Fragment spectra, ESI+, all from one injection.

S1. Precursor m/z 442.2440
**50-100%** 99.0442 [C5H7O2+]
**10-50%** 89.0598 [C4H9O2+] / 117.0548 [C5H9O3+] / 123.0804 [C8H11O+] / 133.0860 [C6H13O3+] / 329.1378 [C19H21O5+ loss of C3H15NO3] / 347.1488 [C19H23O6+ loss of C3H13NO2] / 361.1651 [C20H25O6+ loss of C2H11NO2] / 379.1750 [C20H27O7+ loss of C2H9NO] / 389.1514 / 389.2019 / 393.1517 / 407.1602 / 407.2064 [C22H31O7+ loss of H2O + NH3]
What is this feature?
C22H36NO8+; most likely C22H32O8 as [M+NH4]+. No structure assigned. Observed at 7.0 min.

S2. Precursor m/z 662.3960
**50-100%** 117.0548 [C5H9O3+] / 141.0912 [C8H13O2+]
**10-50%** 89.0599 [C4H9O2+] / 103.0391 [C4H7O3+] / 129.0912 [C7H13O2+]
**0-10%** 87.0443 [C4H7O2+] / 97.0650 [C6H9O+] / 99.0442 [C5H7O2+] / 133.0860 [C6H13O3+] / 155.1068 [C9H15O2+] / 161.0811 [C7H13O4+]
Identity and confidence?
C29H60NO15+; most likely C29H56O15 as [M+NH4]+. No structure assigned. Observed at 6.8 min.
Structure candidates for C29H56O15 [M+NH4]+, most likely first: 0.18 COC(=O)COCCOCCOCCOCCOCCOCCOCCOCCOCCOCCOCC(=O)OC(C)(C)C | 0.04 CC(C)(C)OC(=O)COCCOCCOCCOCCOCCOCCOCCOCCOCCOCCOCCC(=O)O | 0.04 C=COCCOCCOCCOCCOCCOCCOCCOCCOCCOCCOCCOCCOCC(=O)OC | 0.74 something else

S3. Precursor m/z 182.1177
**50-100%** 150.0915 [C9H12NO+ loss of CH4O]
**10-50%** 182.1163 [C10H16NO2+ (precursor)]
**0-10%** 122.0965 [C8H12N+ loss of C2H4O2]
What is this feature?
C10H16NO2+; most likely C10H15NO2 as [M+H]+. No structure assigned. Observed at 6.9 min.

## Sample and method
Source given for the study: Ocean Environmental Samples
MS platform: Q Exactive
Method: Q Exactive
Study: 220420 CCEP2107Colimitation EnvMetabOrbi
